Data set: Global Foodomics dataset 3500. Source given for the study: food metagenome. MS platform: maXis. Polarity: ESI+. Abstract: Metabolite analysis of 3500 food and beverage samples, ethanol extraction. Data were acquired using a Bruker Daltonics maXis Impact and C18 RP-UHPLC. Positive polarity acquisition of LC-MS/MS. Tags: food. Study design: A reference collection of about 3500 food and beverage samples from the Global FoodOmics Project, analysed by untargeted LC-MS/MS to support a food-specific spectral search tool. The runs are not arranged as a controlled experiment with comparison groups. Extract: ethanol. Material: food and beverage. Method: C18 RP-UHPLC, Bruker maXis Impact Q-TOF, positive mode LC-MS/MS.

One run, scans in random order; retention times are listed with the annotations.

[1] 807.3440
204.0664 22% <C11H10NO3+>; 337.1191 39%; 357.1441 20% <C19H21N2O5+>;
448.1865 20% <C25H26N3O5+>; 460.1880 19%; 490.1979 53% <C27H28N3O6+>;
491.2024 27% <C24H31N2O9+>; 492.2132 21% <C27H30N3O6+>; 522.2250 27%;
613.2657 100%; 614.2675 43%; 645.2948 23% <C40H41N2O6+ (loss of CH10N2O7)>;
652.2484 31% <C33H38N3O11+ (loss of C8H13NO2)>; 653.2566 28% <C35H41O12+ (loss of C6H10N4O)>; 684.2787 19%;
775.3191 63% <C40H47N4O12+ (loss of CH4O)>; 776.3214 30%; 807.3453 26% <C41H51N4O13+ (precursor)>
Assignment: Likely formula C41H50N4O13 ([M+H]+, ion C41H51N4O13+). Likely class: Tetrapyrroles and derivatives. Retention 4.7 min.
Ranked candidates for C41H50N4O13 [M+H]+: C=CC1=C(C)C(Cc2[nH]c(C3c4[nH]c(Cc5[nH]c(C=O)c(C)c5CCOC5OC(CO)C(O)C(O)C5O)c(C)c4C(=O)C3C(=O)OC)c(CCC(=O)O)c2C)NC1=O: 50%; other: 50%

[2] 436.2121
84.0444 10% <C4H6NO+>; 112.0399 10% <C5H6NO2+>; 116.0161 16% <C4H6NOS+>;
130.0495 56% <C5H8NO3+>; 143.0883 38% <C8H15S+>; 144.0106 18% <C5H6NO2S+>;
145.0608 15% <C5H9N2O3+>; 159.0844 31% <C8H15OS+>; 161.0994 43% <C8H17OS+>;
162.0216 100% <C5H8NO3S+>; 169.1054 17% <C10H17S+>; 177.0335 19%;
186.1322 35%; 187.1160 27% <C10H19OS+>; 272.1320 39% <C13H22NO3S+ (loss of C5H12N2O4)>;
289.1589 11% <C13H25N2O3S+ (loss of C5H9NO4)>; 290.1415 31% <C13H24NO4S+ (loss of C5H10N2O3)>; 361.1782 23% <C16H29N2O5S+ (loss of C2H5NO2)>
Assignment: Likely formula C18H33N3O7S ([M+H]+, ion C18H34N3O7S+). Retention 4.0 min.

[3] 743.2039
85.0291 2%; 115.0385 4% <C5H7O3+>; 133.0486 8% <C5H9O4+>;
145.0492 5% <C6H9O4+>; 287.0550 100% <C15H11O6+>; 288.0578 18%;
289.0615 4%; 303.0504 14% <C15H11O7+>; 304.0550 3%;
449.1070 2%
Assignment: Composition C32H39O20+; not identified further. Likely class: Flavonoids. Retention 3.6 min.

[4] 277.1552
87.0436 4%; 120.0815 4% <C8H10N+ (loss of C7H11NO3)>; 128.0501 2%;
132.0441 100% <C8H6NO+ (loss of C7H15NO2)>; 133.0479 8%; 146.0600 62% <C9H8NO+ (loss of C6H13NO2)>;
147.0437 3%; 147.0632 4%; 190.0861 73% <C11H12NO2+ (loss of C4H9NO)>;
191.0891 10%; 218.0808 65% <C12H12NO3+ (loss of C3H9N)>; 219.0833 10%;
277.1545 10% <C15H21N2O3+ (precursor)>
Assignment: Ion formula probably C15H21N2O3+. Retention 1.3 min.
Ranked candidates for C15H21N2O3 [M]+: C[N+](C)(C)CCOC(=O)CC1C(=O)Nc2ccccc21 (in silico): 13%; other: 87%

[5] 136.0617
91.0545 2%; 92.0249 16% <C4H2N3+ (loss of CH4N2)>; 94.0412 6%;
109.0514 7% <C4H5N4+ (loss of HCN)>; 119.0350 100% <C5H3N4+ (loss of NH3)>; 120.0307 4%;
136.0617 56% <C5H6N5+ (precursor)>
Assignment: Composition C5H6N5+; not identified further. Retention 1.1 min.

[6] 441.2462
120.0820 1%; 135.0793 3%; 183.1145 1%;
185.1051 1%; 199.1077 3%; 201.0369 15% <C6H10NaO6+>;
203.0535 24% <C6H12NaO6+>; 204.0547 2%; 215.1057 2% <C14H15O2+>;
227.1065 3% <C15H15O2+>; 245.1161 4%; 261.1832 11% <C15H26NaO2+ (loss of C6H12O6)>;
262.1893 3%; 263.1996 15% <C17H27O2+ (loss of C4H11NaO6)>; 264.2003 4%;
397.1789 2%; 439.2305 2%; 441.2465 100% <C21H38NaO8+ (precursor)>
Assignment: Likely formula C21H38O8 ([M+Na]+, ion C21H38NaO8+). Retention 4.2 min.

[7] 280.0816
91.0524 3%; 119.0483 25% <C8H7O+ (loss of C5H7NO5)>; 120.0543 5%;
147.0442 100% <C9H7O2+ (loss of C4H7NO4)>; 147.0945 3%; 148.0486 10%;
232.0890 2%
Assignment: Composition C13H14NO6+; not identified further. Likely class: Carboxylic acids and derivatives. Retention 1.6 min.

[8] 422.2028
107.0492 7% <C7H7O+>; 133.1016 6% <C10H13+>; 137.0957 39% <C9H13O+>;
138.0994 6%; 143.0842 8%; 147.0813 21% <C10H11O+>;
161.0961 99% <C11H13O+>; 162.1007 11%; 165.0915 100% <C10H13O2+>;
166.0954 12%; 179.1068 20% <C11H15O2+>; 189.0910 32% <C12H13O2+>;
207.1021 59% <C12H15O3+>; 208.1050 8%; 225.1125 16% <C12H17O4+ (loss of C6H15NO6)>;
257.0699 11%; 299.0805 8%; 422.1989 7% <C18H32NO10+ (precursor)>
Assignment: Likely formula C18H28O10 ([M+NH4]+, ion C18H32NO10+). Retention 3.5 min.
Ranked candidates for C18H28O10 [M+NH4]+: CC(=CC=CCC(C)C(O)CC(=O)O)C(=O)OC1OC(CO)C(O)C(O)C1O: 6%; CC(=CC=CCC(C)C(CC(=O)O)OC1OC(CO)C(O)C(O)C1O)C(=O)O: 4%; other: 90%

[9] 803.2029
127.0391 4% <C6H7O3+>; 145.0284 3%; 177.0549 100% <C10H9O3+>;
178.0582 10%; 195.0654 3%; 303.0503 51% <C15H11O7+>;
304.0538 9%; 321.0983 13%; 322.1018 2%;
339.1083 29% <C16H19O8+>; 340.1113 5%
Assignment: Composition C37H39O20+; not identified further. Retention 4.0 min.

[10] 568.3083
86.0967 30% <C5H12N+>; 110.0711 16% <C5H8N3+>; 143.1174 11% <C7H15N2O+>;
147.0442 6% <C9H7O2+>; 156.0765 100% <C6H10N3O2+>; 157.0795 8%;
169.0588 5%; 201.0528 5%; 207.0657 10%;
219.0668 5% <C13H7N4+>; 251.1494 5%; 254.1514 5%;
269.1614 33% <C12H21N4O3+>; 272.1621 29% <C13H18N7+>; 273.1664 5%;
300.1556 34%; 325.1104 5% <C8H17N6O8+>; 568.3064 38% <C25H42N7O8+ (precursor)>
Assignment: Likely formula C25H41N7O8 ([M+H]+, ion C25H42N7O8+). Retention 3.4 min.

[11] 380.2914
112.1119 3% <C7H14N+>; 129.1368 2%; 139.0989 2%;
147.1172 2% <C11H15+>; 175.1121 2% <C12H15O+>; 192.1384 4% <C12H18NO+ (loss of C9H20N2O2)>;
248.2016 7% <C16H26NO+ (loss of C5H12N2O2)>; 250.1803 22% <C15H24NO2+ (loss of C6H14N2O)>; 251.1838 4%;
273.1968 4%; 274.1819 6%; 291.2074 10% <C17H27N2O2+ (loss of C4H11NO)>;
292.1960 4%; 344.2703 5% <C21H34N3O+ (loss of 2 H2O)>; 345.2549 8% <C21H33N2O2+ (loss of H2O + NH3)>;
362.2806 45% <C21H36N3O2+ (loss of H2O)>; 363.2794 11%; 380.2908 100% <C21H38N3O3+ (precursor)>
Assignment: Composition C21H38N3O3+; not identified further. Retention 3.9 min.

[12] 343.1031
119.0494 15% <C8H7O+>; 147.0440 100% <C9H7O2+ (loss of C6H12O7)>; 148.0477 15%;
149.0510 2%; 277.0347 2%
Assignment: Likely formula C15H18O9 ([M+H]+, ion C15H19O9+). Retention 1.4 min.

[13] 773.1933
127.0371 5%; 147.0438 100% <C9H7O2+>; 148.0465 10%;
165.0549 5% <C9H9O3+>; 291.0862 8% <C15H15O6+>; 292.0834 2%;
303.0498 78% <C15H11O7+>; 304.0526 14%; 305.0537 2%;
309.0978 18% <C15H17O7+>; 310.1008 4%; 345.1755 2%
Assignment: Composition C36H37O19+; not identified further. Likely class: Flavonoids. Retention 4.1 min.

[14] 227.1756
69.0702 5% <C5H9+ (loss of C7H14N2O2)>; 72.0436 10% <C3H6NO+ (loss of C9H17NO)>; 86.0964 80% <C5H12N+ (loss of C7H11NO2)>;
98.0966 14% <C6H12N+ (loss of C6H11NO2)>; 98.9774 5%; 112.1105 7%;
113.0366 10%; 114.0423 10%; 114.0905 54% <C6H12NO+ (loss of C6H11NO)>;
126.0907 10% <C7H12NO+ (loss of C5H11NO)>; 154.1589 100% <C10H20N+ (loss of C2H3NO2)>; 155.1617 11%;
170.1049 6%; 182.0843 10%; 182.1538 22% <C11H20NO+ (loss of CH3NO)>;
184.0989 4%; 199.1820 10%; 225.1416 6%
Assignment: Composition C12H23N2O2+; not identified further. Likely class: Carboxylic acids and derivatives. Retention 4.3 min.

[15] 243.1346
84.0444 100% <C4H6NO+ (loss of C7H13NO3)>; 85.0462 6%; 86.0964 69% <C5H12N+ (loss of C6H7NO4)>;
132.1030 26%; 145.0338 5%; 177.0521 9%;
196.0962 7% <C10H14NO3+ (loss of CH5NO)>; 197.1282 8% <C10H17N2O2+ (loss of CH2O2)>
Assignment: Composition C11H19N2O4+; not identified further. Retention 3.0 min.

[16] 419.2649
81.0689 10% <C6H9+>; 93.0702 6% <C7H9+>; 107.0858 12% <C8H11+>;
109.1022 7%; 119.0851 12% <C9H11+>; 123.1170 11% <C9H15+>;
127.1120 8% <C8H15O+>; 133.1015 15% <C10H13+>; 135.1171 100% <C10H15+>;
136.1205 11%; 143.1069 7% <C8H15O2+>; 147.1171 9% <C11H15+>;
149.1346 6%; 153.1282 10% <C10H17O+>; 161.1311 7%;
203.1791 33% <C15H23+>; 221.1906 32% <C15H25O+ (loss of C6H14O7)>; 222.1935 6%
Assignment: Likely formula C21H38O8 ([M+H]+, ion C21H39O8+). Retention 4.4 min.

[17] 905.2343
127.0389 4%; 147.0440 100% <C9H7O2+>; 148.0474 9%;
165.0542 5% <C9H9O3+>; 291.0869 16% <C15H15O6+>; 292.0914 3%;
303.0500 54% <C15H11O7+>; 304.0537 9%; 309.0974 62% <C15H17O7+>;
310.1010 11%
Assignment: Composition C41H45O23+; not identified further. Retention 3.8 min.

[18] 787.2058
119.0526 4%; 127.0366 9%; 147.0437 100% <C9H7O2+>;
148.0474 8%; 177.0539 62% <C10H9O3+>; 178.0601 6%;
207.1005 5% <C12H15O3+>; 231.0652 4% <C13H11O4+>; 287.0564 33%;
288.0602 7%; 291.0901 14%; 303.0499 3%;
309.0980 27% <C15H17O7+>; 310.0997 4%; 317.0667 61% <C16H13O7+>;
318.0718 10%; 321.0972 12% <C16H17O7+>; 339.1089 22%
Assignment: Likely formula C37H38O19 ([M+H]+, ion C37H39O19+). Likely class: Flavonoids. Retention 4.2 min.
Ranked candidates for C37H38O19 [M+H]+: COc1cc(-c2oc3cc(OC4OC(CO)C(O)C(O)C4O)cc(O)c3c(=O)c2OC2OC(COC(=O)C=Cc3ccc(O)cc3)C(O)C(O)C2O)ccc1O: 6%; COc1cc(-c2oc3cc(O)cc(O)c3c(=O)c2OC2OC(CO)C(O)C(O)C2OC2OC(COC(=O)C=Cc3ccc(O)cc3)C(O)C(O)C2O)ccc1O (in silico): 4%; other: 90%

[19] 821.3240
166.0862 7% <C9H12NO2+>; 204.0659 19% <C11H10NO3+>; 243.1136 3%;
285.1237 59% <C16H17N2O3+>; 286.1270 10%; 301.1196 10%;
303.1343 100% <C16H19N2O4+>; 304.1384 20%; 325.1191 9% <C18H17N2O4+>;
357.1447 15% <C19H21N2O5+>; 358.1493 6%; 462.1684 2%;
487.1735 4%; 494.1933 3%; 627.2455 7%;
628.2507 3%; 641.2598 6% <C35H37N4O8+ (loss of C6H12O6)>; 659.2720 5% <C35H39N4O9+ (loss of C6H10O5)>
Assignment: Likely formula C41H48N4O14 ([M+H]+, ion C41H49N4O14+). Retention 4.5 min.
Ranked candidates: COC(=O)C1C(=O)c2c([nH]c(Cc3[nH]c(C=O)c(C)c3CCOC3OC(CO)C(O)C(O)C3O)c2C)C1c1[nH]c(C=C2NC(=O)C(C3CO3)=C2C)c(C)c1CCC(=O)O as [M+H]+ (in silico): 10%; Ep-PxB-2, COC(=O)C1C(=O)c2c([nH]c(Cc3[nH]c(C=O)c(C)c3CCOC3OC(CO)C(O)C(O)C3O)c2C)C1c1[nH]c(C=C2NC(=O)C(C(O)CO)=C2C)c(C)c1CCC(=O)O as [M+H-H2O]+: 4%; COC(=O)C1C(=O)c2c([nH]c(Cc3[nH]c(C=O)c(C)c3CCOC3OC(CO)C=C(O)C3O)c2C)C1c1[nH]c(C=C2NC(=O)C(C(O)CO)=C2C)c(C)c1CCC(=O)O as [M+H]+ (in silico): 3%; other: 83%

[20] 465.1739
120.0805 4%; 165.0917 3%; 185.0421 3%;
243.0636 4%; 303.1209 100% <C15H20NaO5+ (loss of C6H10O5)>; 304.1237 20%;
305.1241 3%; 465.1741 38% <C21H30NaO10+ (precursor)>
Assignment: Likely formula C21H30O10 ([M+Na]+, ion C21H30NaO10+). Retention 3.1 min.

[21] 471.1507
85.0287 11% <C4H5O2+>; 97.0281 16% <C5H5O2+>; 99.0434 17% <C5H7O2+>;
103.0389 36% <C4H7O3+>; 104.0426 3%; 109.0285 11% <C6H5O2+>;
123.1164 4% <C9H15+>; 127.0387 100% <C6H7O3+>; 128.0423 9%;
145.0491 49% <C6H9O4+>; 146.0533 4%; 147.0440 48% <C9H7O2+>;
148.0473 6%; 163.0597 7% <C6H11O5+>; 165.0555 3%;
187.0597 6% <C8H11O5+>; 207.1387 5% <C13H19O2+>; 271.0818 6% <C12H15O7+>
Assignment: Likely formula C21H26O12 ([M+H]+, ion C21H27O12+). Retention 3.6 min.
Ranked candidates for C21H26O12 [M+H]+: CC(O)(CC(=O)O)CC(=O)OCC1OC(Oc2ccc(C=CC(=O)O)cc2)C(O)C(O)C1O (in silico): 10%; CC(O)(CC(=O)O)CC(=O)OCC1OC(OC(=O)C=Cc2ccc(O)cc2)C(O)C(O)C1O (in silico): 6%; other: 84%

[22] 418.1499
123.0436 23% <C7H7O2+>; 147.0434 9% <C9H7O2+>; 150.0913 27% <C9H12NO+>;
151.0392 9% <C8H7O3+>; 165.0535 13%; 175.0777 14%;
177.0544 18% <C10H9O3+>; 177.0927 10%; 202.0872 7%;
203.0694 7% <C12H11O3+>; 204.1019 27% <C12H14NO2+>; 220.0967 34% <C12H14NO3+ (loss of C9H10O5)>;
221.0979 7%; 248.0935 7%; 266.1031 100% <C13H16NO5+ (loss of C8H8O3)>;
267.1060 12%; 278.1001 8%; 418.1548 10%
Assignment: Likely formula C21H23NO8 ([M+H]+, ion C21H24NO8+). Retention 3.3 min.

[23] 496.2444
149.0598 10% <C9H9O2+>; 161.0592 8% <C10H9O2+>; 175.0389 31% <C10H7O3+>;
283.0974 7% <C17H15O4+>; 289.0533 15%; 309.0768 6% <C18H13O5+ (loss of C9H21N3O)>;
325.1079 12% <C19H17O5+ (loss of C8H17N3O)>; 351.0874 16% <C20H15O6+ (loss of C7H19N3)>; 408.1449 85% <C23H22NO6+ (loss of C4H12N2)>;
409.1478 25%; 410.1483 5%; 425.1695 6% <C23H25N2O6+ (loss of C4H9N)>;
431.1330 16%; 432.1354 6%; 479.2201 11%;
493.1322 43%; 494.1343 16%; 496.2445 100% <C27H34N3O6+ (precursor)>
Assignment: Likely formula C27H33N3O6 ([M+H]+, ion C27H34N3O6+). Retention 3.6 min.

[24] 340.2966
112.1127 5% <C7H14N+>; 124.1115 1% <C8H14N+>; 129.1404 3%;
141.1269 6% <C9H17O+ (loss of C10H21N3O)>; 166.1580 2% <C11H20N+ (loss of C8H18N2O2)>; 177.0577 2%;
212.1653 5% <C12H22NO2+ (loss of C7H16N2)>; 251.2135 12%; 252.1960 14% <C15H26NO2+ (loss of C4H12N2)>;
253.2062 2%; 265.2273 8% <C16H29N2O+ (loss of C3H9NO)>; 266.2162 4%;
269.2242 8%; 322.2863 16% <C19H36N3O+ (loss of H2O)>; 323.0910 6%;
323.2728 14%; 324.2715 3%; 340.2964 100% <C19H38N3O2+ (precursor)>
Assignment: Composition C19H38N3O2+; not identified further. Retention 4.1 min.
